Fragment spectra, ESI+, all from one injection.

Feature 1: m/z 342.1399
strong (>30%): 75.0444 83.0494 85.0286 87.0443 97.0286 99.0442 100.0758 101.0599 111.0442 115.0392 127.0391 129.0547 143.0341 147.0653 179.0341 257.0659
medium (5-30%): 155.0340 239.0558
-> Ion formula C12H24NO10+; adduct and structure open. Confidence 0.98. Observed at 1.6 min.
Annotated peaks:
257.0659 C11H13O7+ loss of CH11NO3
239.0558 C11H11O6+ loss of CH13NO4
179.0341 C9H7O4+ loss of C3H17NO6
155.0340 C7H7O4+ loss of C5H17NO6
147.0653 C6H11O4+ loss of C6H13NO6
143.0341 C6H7O4+ loss of C6H17NO6
129.0547 C6H9O3+
127.0391 C6H7O3+
115.0392 C5H7O3+
111.0442 C6H7O2+
101.0599 C5H9O2+
99.0442 C5H7O2+
97.0286 C5H5O2+
87.0443 C4H7O2+
85.0286 C4H5O2+
83.0494 C5H7O+
75.0444 C3H7O2+

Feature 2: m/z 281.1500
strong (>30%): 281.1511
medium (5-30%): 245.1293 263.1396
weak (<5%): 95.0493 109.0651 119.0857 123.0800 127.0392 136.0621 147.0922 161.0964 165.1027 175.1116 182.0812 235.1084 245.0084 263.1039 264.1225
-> Tentative composition C14H21N2O4+. Confidence 0.54. Observed at 1.6 min.
Annotated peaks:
281.1511 C14H21N2O4+ precursor
264.1225 C14H18NO4+ loss of NH3
263.1396 C14H19N2O3+ loss of H2O
245.1293 C14H17N2O2+ loss of 2 H2O
235.1084 C12H15N2O3+ loss of C2H6O
182.0812 C9H12NO3+ loss of C5H9NO
175.1116 C12H15O+ loss of C2H6N2O3
165.1027 C9H13N2O+ loss of C5H8O3
161.0964 C11H13O+ loss of C3H8N2O3
147.0922 C9H11N2+ loss of C5H10O4
127.0392 C6H7O3+ loss of C8H14N2O
123.0800 C8H11O+ loss of C6H10N2O3
119.0857 C9H11+ loss of C5H10N2O4
109.0651 C7H9O+ loss of C7H12N2O3
95.0493 C6H7O+ loss of C8H14N2O3

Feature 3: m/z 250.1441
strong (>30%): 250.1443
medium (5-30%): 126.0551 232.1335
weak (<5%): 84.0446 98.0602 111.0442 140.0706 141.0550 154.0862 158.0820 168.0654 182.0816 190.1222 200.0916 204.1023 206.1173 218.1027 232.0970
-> Ion formula C14H20NO3+; adduct and structure open. Confidence 0.99. Observed at 1.6 min.
Annotated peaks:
250.1443 C14H20NO3+ precursor
232.1335 C14H18NO2+ loss of H2O
206.1173 C12H16NO2+ loss of C2H4O
204.1023 C12H14NO2+ loss of C2H6O
190.1222 C12H16NO+ loss of C2H4O2
182.0816 C9H12NO3+ loss of C5H8
168.0654 C8H10NO3+ loss of C6H10
158.0820 C7H12NO3+ loss of C7H8
154.0862 C8H12NO2+ loss of C6H8O
141.0550 C7H9O3+ loss of C7H11N
140.0706 C7H10NO2+ loss of C7H10O
126.0551 C6H8NO2+ loss of C8H12O
111.0442 C6H7O2+ loss of C8H13NO
98.0602 C5H8NO+ loss of C9H12O2
84.0446 C4H6NO+ loss of C10H14O2

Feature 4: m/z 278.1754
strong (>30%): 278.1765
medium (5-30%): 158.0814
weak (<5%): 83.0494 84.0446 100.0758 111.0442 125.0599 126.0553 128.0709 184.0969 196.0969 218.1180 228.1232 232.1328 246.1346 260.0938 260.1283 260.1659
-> Ion formula C16H24NO3+; adduct and structure open. Confidence 0.99. Observed at 1.6 min.
Annotated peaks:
278.1765 C16H24NO3+ precursor
232.1328 C14H18NO2+ loss of C2H6O
218.1180 C13H16NO2+ loss of C3H8O
196.0969 C10H14NO3+ loss of C6H10
184.0969 C9H14NO3+ loss of C7H10
158.0814 C7H12NO3+ loss of C9H12
128.0709 C6H10NO2+ loss of C10H14O
126.0553 C6H8NO2+ loss of C10H16O
125.0599 C7H9O2+ loss of C9H15NO
111.0442 C6H7O2+ loss of C10H17NO
100.0758 C5H10NO+ loss of C11H14O2
84.0446 C4H6NO+ loss of C12H18O2
83.0494 C5H7O+ loss of C11H17NO2

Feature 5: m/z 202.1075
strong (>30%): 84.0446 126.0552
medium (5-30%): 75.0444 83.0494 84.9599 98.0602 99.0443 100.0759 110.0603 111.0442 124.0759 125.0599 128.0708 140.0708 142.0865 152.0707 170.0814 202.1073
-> Ion formula C9H16NO4+; adduct and structure open. Confidence 1.00. Observed at 1.6 min.
Annotated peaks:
202.1073 C9H16NO4+ precursor
170.0814 C8H12NO3+ loss of CH4O
152.0707 C8H10NO2+ loss of CH6O2
142.0865 C7H12NO2+ loss of C2H4O2
140.0708 C7H10NO2+ loss of C2H6O2
128.0708 C6H10NO2+ loss of C3H6O2
126.0552 C6H8NO2+ loss of C3H8O2
125.0599 C7H9O2+ loss of C2H7NO2
124.0759 C7H10NO+ loss of C2H6O3
111.0442 C6H7O2+ loss of C3H9NO2
110.0603 C6H8NO+ loss of C3H8O3
100.0759 C5H10NO+ loss of C4H6O3
99.0443 C5H7O2+ loss of C4H9NO2
98.0602 C5H8NO+ loss of C4H8O3
84.0446 C4H6NO+ loss of C5H10O3
83.0494 C5H7O+ loss of C4H9NO3
75.0444 C3H7O2+ loss of C6H9NO2

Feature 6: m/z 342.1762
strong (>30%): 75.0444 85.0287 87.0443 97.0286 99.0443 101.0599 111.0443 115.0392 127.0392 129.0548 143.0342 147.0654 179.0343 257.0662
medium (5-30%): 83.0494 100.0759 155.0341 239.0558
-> Ion formula C13H28NO9+; adduct and structure open. Confidence 0.96. Observed at 1.6 min.
Annotated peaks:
179.0343 C9H7O4+ loss of C4H21NO5
155.0341 C7H7O4+ loss of C6H21NO5
147.0654 C6H11O4+ loss of C7H17NO5
143.0342 C6H7O4+ loss of C7H21NO5
129.0548 C6H9O3+
127.0392 C6H7O3+
115.0392 C5H7O3+
111.0443 C6H7O2+
101.0599 C5H9O2+
99.0443 C5H7O2+
97.0286 C5H5O2+
87.0443 C4H7O2+
85.0287 C4H5O2+
83.0494 C5H7O+
75.0444 C3H7O2+

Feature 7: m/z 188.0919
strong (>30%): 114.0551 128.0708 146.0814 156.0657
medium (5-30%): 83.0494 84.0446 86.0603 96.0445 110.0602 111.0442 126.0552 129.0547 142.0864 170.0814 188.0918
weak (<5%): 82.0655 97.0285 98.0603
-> Ion formula C8H14NO4+; adduct and structure open. Confidence 1.00. Observed at 1.7 min.
Annotated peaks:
188.0918 C8H14NO4+ precursor
170.0814 C8H12NO3+ loss of H2O
156.0657 C7H10NO3+ loss of CH4O
146.0814 C6H12NO3+ loss of C2H2O
142.0864 C7H12NO2+ loss of CH2O2
129.0547 C6H9O3+ loss of C2H5NO
128.0708 C6H10NO2+ loss of C2H4O2
126.0552 C6H8NO2+ loss of C2H6O2
114.0551 C5H8NO2+ loss of C3H6O2
111.0442 C6H7O2+ loss of C2H7NO2
110.0602 C6H8NO+ loss of C2H6O3
98.0603 C5H8NO+ loss of C3H6O3
97.0285 C5H5O2+ loss of C3H9NO2
96.0445 C5H6NO+ loss of C3H8O3
86.0603 C4H8NO+ loss of C4H6O3
84.0446 C4H6NO+ loss of C4H8O3
83.0494 C5H7O+ loss of C3H7NO3

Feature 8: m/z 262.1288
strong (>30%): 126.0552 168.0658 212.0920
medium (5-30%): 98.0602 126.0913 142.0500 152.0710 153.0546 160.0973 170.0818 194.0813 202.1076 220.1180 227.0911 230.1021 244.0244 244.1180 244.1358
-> Ion formula C11H20NO6+; adduct and structure open. Confidence 1.00. Observed at 1.7 min.
Annotated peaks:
244.1180 C11H18NO5+ loss of H2O
230.1021 C10H16NO5+ loss of CH4O
227.0911 C11H15O5+ loss of H2O + NH3
220.1180 C9H18NO5+ loss of C2H2O
212.0920 C10H14NO4+ loss of CH6O2
202.1076 C9H16NO4+ loss of C2H4O2
194.0813 C10H12NO3+ loss of CH8O3
170.0818 C8H12NO3+ loss of C3H8O3
168.0658 C8H10NO3+ loss of C3H10O3
160.0973 C7H14NO3+ loss of C4H6O3
153.0546 C8H9O3+ loss of C3H11NO3
152.0710 C8H10NO2+ loss of C3H10O4
142.0500 C6H8NO3+ loss of C5H12O3
126.0913 C7H12NO+ loss of C4H8O5
126.0552 C6H8NO2+ loss of C5H12O4
98.0602 C5H8NO+ loss of C6H12O5

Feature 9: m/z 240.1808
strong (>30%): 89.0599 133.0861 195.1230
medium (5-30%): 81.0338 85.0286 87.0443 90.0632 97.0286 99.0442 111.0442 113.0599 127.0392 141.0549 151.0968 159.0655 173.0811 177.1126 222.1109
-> Ion C10H26NO5+, likely [M+NH4]+ of C10H22O5; structure open. Confidence 0.92. Observed at 1.7 min.
Annotated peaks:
195.1230 C8H19O5+ loss of C2H7N
177.1126 C8H17O4+ loss of C2H9NO
151.0968 C6H15O4+ loss of C4H11NO
113.0599 C6H9O2+ loss of C4H17NO3
111.0442 C6H7O2+ loss of C4H19NO3
99.0442 C5H7O2+ loss of C5H19NO3
97.0286 C5H5O2+ loss of C5H21NO3
89.0599 C4H9O2+ loss of C6H17NO3
87.0443 C4H7O2+ loss of C6H19NO3
85.0286 C4H5O2+ loss of C6H21NO3
81.0338 C5H5O+ loss of C5H21NO4

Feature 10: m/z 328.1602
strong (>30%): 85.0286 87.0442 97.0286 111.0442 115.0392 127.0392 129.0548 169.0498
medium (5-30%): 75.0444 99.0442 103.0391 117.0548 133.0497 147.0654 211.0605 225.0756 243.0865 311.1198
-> Ion C12H26NO9+, likely [M+NH4]+ of C12H22O9; structure open. Confidence 0.98. Observed at 1.7 min.
Annotated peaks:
243.0865 C11H15O6+ loss of CH11NO3
225.0756 C11H13O5+ loss of CH13NO4
211.0605 C10H11O5+ loss of C2H15NO4
169.0498 C8H9O4+ loss of C4H17NO5
147.0654 C6H11O4+ loss of C6H15NO5
133.0497 C5H9O4+ loss of C7H17NO5
129.0548 C6H9O3+ loss of C6H17NO6
127.0392 C6H7O3+
117.0548 C5H9O3+
115.0392 C5H7O3+
111.0442 C6H7O2+
103.0391 C4H7O3+
99.0442 C5H7O2+
97.0286 C5H5O2+
87.0442 C4H7O2+
85.0286 C4H5O2+
75.0444 C3H7O2+

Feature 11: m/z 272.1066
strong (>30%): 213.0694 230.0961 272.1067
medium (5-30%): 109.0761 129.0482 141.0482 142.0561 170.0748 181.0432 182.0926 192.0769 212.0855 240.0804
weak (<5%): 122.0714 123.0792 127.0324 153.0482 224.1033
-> Ion C11H18N3O3S+, likely [M+H]+ of C11H17N3O3S; structure open. Confidence 0.99. Observed at 1.7 min.
Possible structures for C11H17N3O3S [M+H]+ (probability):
COC(=O)C(Cc1c(SC)ncn1C)NC(C)=O (in silico): 0.11
none of these: 0.89
Annotated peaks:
272.1067 C11H18N3O3S+ precursor
240.0804 C10H14N3O2S+ loss of CH4O
230.0961 C9H16N3O2S+ loss of C2H2O
224.1033 C10H14N3O3+ loss of CH4S
213.0694 C9H13N2O2S+ loss of C2H5NO
212.0855 C9H14N3OS+ loss of C2H4O2
192.0769 C9H10N3O2+ loss of C2H8OS
182.0926 C8H12N3O2+ loss of C3H6OS
181.0432 C8H9N2OS+ loss of C3H9NO2
170.0748 C7H12N3S+ loss of C4H6O3
153.0482 C7H9N2S+ loss of C4H9NO3
141.0482 C6H9N2S+ loss of C5H9NO3
129.0482 C5H9N2S+ loss of C6H9NO3
127.0324 C5H7N2S+ loss of C6H11NO3
122.0714 C6H8N3+ loss of C5H10O3S
109.0761 C6H9N2+ loss of C5H9NO3S

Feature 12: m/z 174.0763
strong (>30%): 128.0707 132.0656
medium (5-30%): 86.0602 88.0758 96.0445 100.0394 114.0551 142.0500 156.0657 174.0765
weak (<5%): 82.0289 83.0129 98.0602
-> Ion C7H12NO4+, likely [M+H]+ of C7H11NO4; structure open. Likely class: Carboxylic acids and derivatives. Confidence 1.00. Observed at 1.7 min.
Annotated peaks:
174.0765 C7H12NO4+ precursor
156.0657 C7H10NO3+ loss of H2O
142.0500 C6H8NO3+ loss of CH4O
132.0656 C5H10NO3+ loss of C2H2O
128.0707 C6H10NO2+ loss of CH2O2
114.0551 C5H8NO2+ loss of C2H4O2
100.0394 C4H6NO2+ loss of C3H6O2
96.0445 C5H6NO+ loss of C2H6O3
88.0758 C4H10NO+ loss of C3H2O3
86.0602 C4H8NO+ loss of C3H4O3

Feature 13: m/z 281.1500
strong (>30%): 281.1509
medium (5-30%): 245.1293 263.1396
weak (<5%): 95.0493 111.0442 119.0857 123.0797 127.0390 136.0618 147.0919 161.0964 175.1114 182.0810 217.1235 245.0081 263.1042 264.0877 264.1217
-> Tentative composition C14H21N2O4+. Confidence 0.54. Observed at 1.7 min.
Annotated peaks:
281.1509 C14H21N2O4+ precursor
263.1396 C14H19N2O3+ loss of H2O
245.1293 C14H17N2O2+ loss of 2 H2O
182.0810 C9H12NO3+ loss of C5H9NO
175.1114 C12H15O+ loss of C2H6N2O3
161.0964 C11H13O+ loss of C3H8N2O3
147.0919 C9H11N2+ loss of C5H10O4
127.0390 C6H7O3+ loss of C8H14N2O
123.0797 C8H11O+ loss of C6H10N2O3
119.0857 C9H11+ loss of C5H10N2O4
111.0442 C6H7O2+ loss of C8H14N2O2
95.0493 C6H7O+ loss of C8H14N2O3

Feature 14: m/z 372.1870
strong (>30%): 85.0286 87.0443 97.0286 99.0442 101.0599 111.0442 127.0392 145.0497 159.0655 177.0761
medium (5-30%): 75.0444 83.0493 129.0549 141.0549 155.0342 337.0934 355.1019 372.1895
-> Ion C14H30NO10+, likely [M+NH4]+ of C14H26O10; structure open. Likely class: Organooxygen compounds. Confidence 0.97. Observed at 1.7 min.
Annotated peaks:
372.1895 C14H30NO10+ precursor
177.0761 C7H13O5+ loss of C7H17NO5
159.0655 C7H11O4+
155.0342 C7H7O4+
145.0497 C6H9O4+
141.0549 C7H9O3+
129.0549 C6H9O3+
127.0392 C6H7O3+
111.0442 C6H7O2+
101.0599 C5H9O2+
99.0442 C5H7O2+
97.0286 C5H5O2+
87.0443 C4H7O2+
85.0286 C4H5O2+
83.0493 C5H7O+
75.0444 C3H7O2+

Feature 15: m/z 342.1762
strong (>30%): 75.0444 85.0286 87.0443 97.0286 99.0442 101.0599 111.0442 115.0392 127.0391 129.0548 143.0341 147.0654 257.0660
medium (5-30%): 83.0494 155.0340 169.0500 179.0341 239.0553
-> Ion C13H28NO9+, likely [M+NH4]+ of C13H24O9; structure open. Likely class: Organooxygen compounds. Confidence 0.93. Observed at 1.7 min.
Annotated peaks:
179.0341 C9H7O4+ loss of C4H21NO5
169.0500 C8H9O4+ loss of C5H19NO5
155.0340 C7H7O4+ loss of C6H21NO5
147.0654 C6H11O4+ loss of C7H17NO5
143.0341 C6H7O4+ loss of C7H21NO5
129.0548 C6H9O3+
127.0391 C6H7O3+
115.0392 C5H7O3+
111.0442 C6H7O2+
101.0599 C5H9O2+
99.0442 C5H7O2+
97.0286 C5H5O2+
87.0443 C4H7O2+
85.0286 C4H5O2+
83.0494 C5H7O+
75.0444 C3H7O2+

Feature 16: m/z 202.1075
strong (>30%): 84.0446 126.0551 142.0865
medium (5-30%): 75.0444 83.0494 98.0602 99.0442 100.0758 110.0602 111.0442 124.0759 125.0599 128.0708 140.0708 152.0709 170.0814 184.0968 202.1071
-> Ion formula C9H16NO4+; adduct and structure open. Confidence 1.00. Observed at 1.7 min.
Annotated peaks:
202.1071 C9H16NO4+ precursor
184.0968 C9H14NO3+ loss of H2O
170.0814 C8H12NO3+ loss of CH4O
152.0709 C8H10NO2+ loss of CH6O2
142.0865 C7H12NO2+ loss of C2H4O2
140.0708 C7H10NO2+ loss of C2H6O2
128.0708 C6H10NO2+ loss of C3H6O2
126.0551 C6H8NO2+ loss of C3H8O2
125.0599 C7H9O2+ loss of C2H7NO2
124.0759 C7H10NO+ loss of C2H6O3
111.0442 C6H7O2+ loss of C3H9NO2
110.0602 C6H8NO+ loss of C3H8O3
100.0758 C5H10NO+ loss of C4H6O3
99.0442 C5H7O2+ loss of C4H9NO2
98.0602 C5H8NO+ loss of C4H8O3
84.0446 C4H6NO+ loss of C5H10O3
83.0494 C5H7O+ loss of C4H9NO3
75.0444 C3H7O2+ loss of C6H9NO2

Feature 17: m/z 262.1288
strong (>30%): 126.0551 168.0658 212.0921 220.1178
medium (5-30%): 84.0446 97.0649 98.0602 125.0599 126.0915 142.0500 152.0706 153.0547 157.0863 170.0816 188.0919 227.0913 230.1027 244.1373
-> Ion formula C11H20NO6+; adduct and structure open. Confidence 1.00. Observed at 1.8 min.
Annotated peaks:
230.1027 C10H16NO5+ loss of CH4O
227.0913 C11H15O5+ loss of H2O + NH3
220.1178 C9H18NO5+ loss of C2H2O
212.0921 C10H14NO4+ loss of CH6O2
188.0919 C8H14NO4+ loss of C3H6O2
170.0816 C8H12NO3+ loss of C3H8O3
168.0658 C8H10NO3+ loss of C3H10O3
157.0863 C8H13O3+ loss of C3H7NO3
153.0547 C8H9O3+ loss of C3H11NO3
152.0706 C8H10NO2+ loss of C3H10O4
142.0500 C6H8NO3+ loss of C5H12O3
126.0915 C7H12NO+ loss of C4H8O5
126.0551 C6H8NO2+ loss of C5H12O4
125.0599 C7H9O2+ loss of C4H11NO4
98.0602 C5H8NO+ loss of C6H12O5
97.0649 C6H9O+ loss of C5H11NO5
84.0446 C4H6NO+ loss of C7H14O5

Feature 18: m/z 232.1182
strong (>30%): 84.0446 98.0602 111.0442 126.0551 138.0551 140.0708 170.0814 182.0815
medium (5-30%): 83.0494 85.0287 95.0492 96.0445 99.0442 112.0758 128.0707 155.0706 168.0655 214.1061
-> Ion formula C10H18NO5+; adduct and structure open. Confidence 1.00. Observed at 1.8 min.
Annotated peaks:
182.0815 C9H12NO3+ loss of CH6O2
170.0814 C8H12NO3+ loss of C2H6O2
168.0655 C8H10NO3+ loss of C2H8O2
155.0706 C8H11O3+ loss of C2H7NO2
140.0708 C7H10NO2+ loss of C3H8O3
138.0551 C7H8NO2+ loss of C3H10O3
128.0707 C6H10NO2+ loss of C4H8O3
126.0551 C6H8NO2+ loss of C4H10O3
112.0758 C6H10NO+ loss of C4H8O4
111.0442 C6H7O2+ loss of C4H11NO3
99.0442 C5H7O2+ loss of C5H11NO3
98.0602 C5H8NO+ loss of C5H10O4
96.0445 C5H6NO+ loss of C5H12O4
95.0492 C6H7O+ loss of C4H11NO4
85.0287 C4H5O2+ loss of C6H13NO3
84.0446 C4H6NO+ loss of C6H12O4
83.0494 C5H7O+ loss of C5H11NO4

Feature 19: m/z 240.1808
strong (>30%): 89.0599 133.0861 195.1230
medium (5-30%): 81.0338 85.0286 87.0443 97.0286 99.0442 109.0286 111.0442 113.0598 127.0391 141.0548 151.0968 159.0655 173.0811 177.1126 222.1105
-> Ion C10H26NO5+, likely [M+NH4]+ of C10H22O5; structure open. Confidence 0.91. Observed at 1.8 min.
Annotated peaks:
195.1230 C8H19O5+ loss of C2H7N
177.1126 C8H17O4+ loss of C2H9NO
151.0968 C6H15O4+ loss of C4H11NO
113.0598 C6H9O2+ loss of C4H17NO3
111.0442 C6H7O2+ loss of C4H19NO3
99.0442 C5H7O2+ loss of C5H19NO3
97.0286 C5H5O2+ loss of C5H21NO3
89.0599 C4H9O2+ loss of C6H17NO3
87.0443 C4H7O2+ loss of C6H19NO3
85.0286 C4H5O2+ loss of C6H21NO3
81.0338 C5H5O+ loss of C5H21NO4

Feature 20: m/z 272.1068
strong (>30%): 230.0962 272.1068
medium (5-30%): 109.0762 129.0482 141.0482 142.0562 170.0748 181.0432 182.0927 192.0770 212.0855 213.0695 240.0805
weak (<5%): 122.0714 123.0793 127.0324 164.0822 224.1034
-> Ion C11H18N3O3S+, likely [M+H]+ of C11H17N3O3S; structure open. Confidence 0.99. Observed at 1.8 min.
Possible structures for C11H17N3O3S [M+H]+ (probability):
COC(=O)C(Cc1c(SC)ncn1C)NC(C)=O (in silico): 0.11
none of these: 0.89
Annotated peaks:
272.1068 C11H18N3O3S+ precursor
240.0805 C10H14N3O2S+ loss of CH4O
230.0962 C9H16N3O2S+ loss of C2H2O
224.1034 C10H14N3O3+ loss of CH4S
213.0695 C9H13N2O2S+ loss of C2H5NO
212.0855 C9H14N3OS+ loss of C2H4O2
192.0770 C9H10N3O2+ loss of C2H8OS
182.0927 C8H12N3O2+ loss of C3H6OS
181.0432 C8H9N2OS+ loss of C3H9NO2
170.0748 C7H12N3S+ loss of C4H6O3
164.0822 C8H10N3O+ loss of C3H8O2S
141.0482 C6H9N2S+ loss of C5H9NO3
129.0482 C5H9N2S+ loss of C6H9NO3
127.0324 C5H7N2S+ loss of C6H11NO3
122.0714 C6H8N3+ loss of C5H10O3S
109.0762 C6H9N2+ loss of C5H9NO3S

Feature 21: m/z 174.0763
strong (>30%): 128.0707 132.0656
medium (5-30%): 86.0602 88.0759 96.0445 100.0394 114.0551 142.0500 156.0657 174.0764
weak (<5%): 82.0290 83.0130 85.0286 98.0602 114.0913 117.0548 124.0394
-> Ion C7H12NO4+, likely [M+H]+ of C7H11NO4; structure open. Confidence 1.00. Observed at 1.8 min.
Annotated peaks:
174.0764 C7H12NO4+ precursor
156.0657 C7H10NO3+ loss of H2O
142.0500 C6H8NO3+ loss of CH4O
132.0656 C5H10NO3+ loss of C2H2O
128.0707 C6H10NO2+ loss of CH2O2
114.0551 C5H8NO2+ loss of C2H4O2
100.0394 C4H6NO2+ loss of C3H6O2
96.0445 C5H6NO+ loss of C2H6O3
88.0759 C4H10NO+ loss of C3H2O3
86.0602 C4H8NO+ loss of C3H4O3

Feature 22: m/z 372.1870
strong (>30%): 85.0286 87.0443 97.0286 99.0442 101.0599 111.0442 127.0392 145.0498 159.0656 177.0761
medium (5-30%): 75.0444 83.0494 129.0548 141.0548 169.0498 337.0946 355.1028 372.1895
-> Ion C14H30NO10+, likely [M+NH4]+ of C14H26O10; structure open. Confidence 0.97. Observed at 1.8 min.
Annotated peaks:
372.1895 C14H30NO10+ precursor
177.0761 C7H13O5+ loss of C7H17NO5
169.0498 C8H9O4+
159.0656 C7H11O4+
145.0498 C6H9O4+
141.0548 C7H9O3+
129.0548 C6H9O3+
127.0392 C6H7O3+
111.0442 C6H7O2+
101.0599 C5H9O2+
99.0442 C5H7O2+
97.0286 C5H5O2+
87.0443 C4H7O2+
85.0286 C4H5O2+
83.0494 C5H7O+
75.0444 C3H7O2+

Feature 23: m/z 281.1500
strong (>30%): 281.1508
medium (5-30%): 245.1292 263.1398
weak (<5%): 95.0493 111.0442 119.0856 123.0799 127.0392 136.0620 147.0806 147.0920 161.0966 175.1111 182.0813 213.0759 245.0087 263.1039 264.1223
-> Tentative composition C14H21N2O4+. Confidence 0.88. Observed at 1.8 min.
Annotated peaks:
281.1508 C14H21N2O4+ precursor
263.1398 C14H19N2O3+ loss of H2O
245.1292 C14H17N2O2+ loss of 2 H2O
182.0813 C9H12NO3+ loss of C5H9NO
175.1111 C12H15O+ loss of C2H6N2O3
161.0966 C11H13O+ loss of C3H8N2O3
147.0920 C9H11N2+ loss of C5H10O4
147.0806 C10H11O+ loss of C4H10N2O3
127.0392 C6H7O3+ loss of C8H14N2O
123.0799 C8H11O+ loss of C6H10N2O3
119.0856 C9H11+ loss of C5H10N2O4
111.0442 C6H7O2+ loss of C8H14N2O2
95.0493 C6H7O+ loss of C8H14N2O3

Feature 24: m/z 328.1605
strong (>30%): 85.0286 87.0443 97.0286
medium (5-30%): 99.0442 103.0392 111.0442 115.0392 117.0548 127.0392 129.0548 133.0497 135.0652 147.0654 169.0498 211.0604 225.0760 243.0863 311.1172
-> Ion C12H26NO9+, likely [M+NH4]+ of C12H22O9; structure open. Confidence 0.98. Observed at 1.8 min.
Annotated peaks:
243.0863 C11H15O6+ loss of CH11NO3
225.0760 C11H13O5+ loss of CH13NO4
211.0604 C10H11O5+ loss of C2H15NO4
169.0498 C8H9O4+ loss of C4H17NO5
147.0654 C6H11O4+ loss of C6H15NO5
135.0652 C5H11O4+ loss of C7H15NO5
133.0497 C5H9O4+ loss of C7H17NO5
129.0548 C6H9O3+ loss of C6H17NO6
127.0392 C6H7O3+
117.0548 C5H9O3+
115.0392 C5H7O3+
111.0442 C6H7O2+
103.0392 C4H7O3+
99.0442 C5H7O2+
97.0286 C5H5O2+
87.0443 C4H7O2+
85.0286 C4H5O2+

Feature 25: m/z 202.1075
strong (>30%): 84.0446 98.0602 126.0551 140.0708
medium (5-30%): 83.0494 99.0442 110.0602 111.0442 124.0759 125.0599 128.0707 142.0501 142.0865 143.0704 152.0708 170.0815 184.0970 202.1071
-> Ion formula C9H16NO4+; adduct and structure open. Confidence 1.00. Observed at 1.8 min.
Annotated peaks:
202.1071 C9H16NO4+ precursor
184.0970 C9H14NO3+ loss of H2O
170.0815 C8H12NO3+ loss of CH4O
152.0708 C8H10NO2+ loss of CH6O2
143.0704 C7H11O3+ loss of C2H5NO
142.0865 C7H12NO2+ loss of C2H4O2
142.0501 C6H8NO3+ loss of C3H8O
140.0708 C7H10NO2+ loss of C2H6O2
128.0707 C6H10NO2+ loss of C3H6O2
126.0551 C6H8NO2+ loss of C3H8O2
125.0599 C7H9O2+ loss of C2H7NO2
124.0759 C7H10NO+ loss of C2H6O3
111.0442 C6H7O2+ loss of C3H9NO2
110.0602 C6H8NO+ loss of C3H8O3
99.0442 C5H7O2+ loss of C4H9NO2
98.0602 C5H8NO+ loss of C4H8O3
84.0446 C4H6NO+ loss of C5H10O3
83.0494 C5H7O+ loss of C4H9NO3

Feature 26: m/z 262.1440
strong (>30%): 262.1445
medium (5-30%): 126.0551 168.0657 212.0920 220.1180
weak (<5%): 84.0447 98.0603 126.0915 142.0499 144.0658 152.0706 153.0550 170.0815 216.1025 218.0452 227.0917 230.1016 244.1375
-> Ion formula C15H20NO3+; adduct and structure open. Confidence 0.91. Observed at 1.9 min.
Annotated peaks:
262.1445 C15H20NO3+ precursor
216.1025 C13H14NO2+ loss of C2H6O
170.0815 C8H12NO3+ loss of C7H8
168.0657 C8H10NO3+ loss of C7H10
153.0550 C8H9O3+ loss of C7H11N
152.0706 C8H10NO2+ loss of C7H10O
144.0658 C6H10NO3+ loss of C9H10
142.0499 C6H8NO3+ loss of C9H12
126.0915 C7H12NO+ loss of C8H8O2
126.0551 C6H8NO2+ loss of C9H12O
98.0603 C5H8NO+ loss of C10H12O2
84.0447 C4H6NO+ loss of C11H14O2

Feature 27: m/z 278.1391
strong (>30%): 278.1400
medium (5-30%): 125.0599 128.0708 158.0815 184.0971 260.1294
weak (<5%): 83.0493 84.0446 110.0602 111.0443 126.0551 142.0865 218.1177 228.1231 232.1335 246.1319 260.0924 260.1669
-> Ion formula C15H20NO4+; adduct and structure open. Confidence 1.00. Observed at 1.9 min.
Annotated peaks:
278.1400 C15H20NO4+ precursor
260.1294 C15H18NO3+ loss of H2O
232.1335 C14H18NO2+ loss of CH2O2
228.1231 C11H18NO4+ loss of C4H2
218.1177 C13H16NO2+ loss of C2H4O2
184.0971 C9H14NO3+ loss of C6H6O
158.0815 C7H12NO3+ loss of C8H8O
142.0865 C7H12NO2+ loss of C8H8O2
128.0708 C6H10NO2+ loss of C9H10O2
126.0551 C6H8NO2+ loss of C9H12O2
125.0599 C7H9O2+ loss of C8H11NO2
111.0443 C6H7O2+ loss of C9H13NO2
110.0602 C6H8NO+ loss of C9H12O3
84.0446 C4H6NO+ loss of C11H14O3
83.0493 C5H7O+ loss of C10H13NO3

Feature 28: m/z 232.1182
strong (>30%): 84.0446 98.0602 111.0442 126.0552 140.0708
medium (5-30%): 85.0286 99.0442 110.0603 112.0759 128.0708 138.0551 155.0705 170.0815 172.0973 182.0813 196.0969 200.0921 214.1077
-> Ion formula C10H18NO5+; adduct and structure open. Confidence 1.00. Observed at 1.9 min.
Annotated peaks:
214.1077 C10H16NO4+ loss of H2O
200.0921 C9H14NO4+ loss of CH4O
196.0969 C10H14NO3+ loss of 2 H2O
182.0813 C9H12NO3+ loss of CH6O2
172.0973 C8H14NO3+ loss of C2H4O2
170.0815 C8H12NO3+ loss of C2H6O2
155.0705 C8H11O3+ loss of C2H7NO2
140.0708 C7H10NO2+ loss of C3H8O3
138.0551 C7H8NO2+ loss of C3H10O3
128.0708 C6H10NO2+ loss of C4H8O3
126.0552 C6H8NO2+ loss of C4H10O3
112.0759 C6H10NO+ loss of C4H8O4
111.0442 C6H7O2+ loss of C4H11NO3
110.0603 C6H8NO+ loss of C4H10O4
99.0442 C5H7O2+ loss of C5H11NO3
98.0602 C5H8NO+ loss of C5H10O4
85.0286 C4H5O2+ loss of C6H13NO3
84.0446 C4H6NO+ loss of C6H12O4

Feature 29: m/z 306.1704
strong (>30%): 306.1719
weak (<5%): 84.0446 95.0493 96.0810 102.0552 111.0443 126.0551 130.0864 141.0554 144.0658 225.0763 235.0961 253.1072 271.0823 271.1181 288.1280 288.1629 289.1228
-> Ion formula C17H24NO4+; adduct and structure open. Confidence 0.91. Observed at 1.9 min.
Annotated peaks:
306.1719 C17H24NO4+ precursor
235.0961 C13H15O4+ loss of C4H9N
144.0658 C6H10NO3+ loss of C11H14O
141.0554 C7H9O3+ loss of C10H15NO
130.0864 C6H12NO2+ loss of C11H12O2
126.0551 C6H8NO2+ loss of C11H16O2
111.0443 C6H7O2+ loss of C11H17NO2
102.0552 C4H8NO2+
96.0810 C6H10N+
95.0493 C6H7O+
84.0446 C4H6NO+

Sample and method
Source given for the study: environmental samples
Mass spectrometer: Q Exactive
Study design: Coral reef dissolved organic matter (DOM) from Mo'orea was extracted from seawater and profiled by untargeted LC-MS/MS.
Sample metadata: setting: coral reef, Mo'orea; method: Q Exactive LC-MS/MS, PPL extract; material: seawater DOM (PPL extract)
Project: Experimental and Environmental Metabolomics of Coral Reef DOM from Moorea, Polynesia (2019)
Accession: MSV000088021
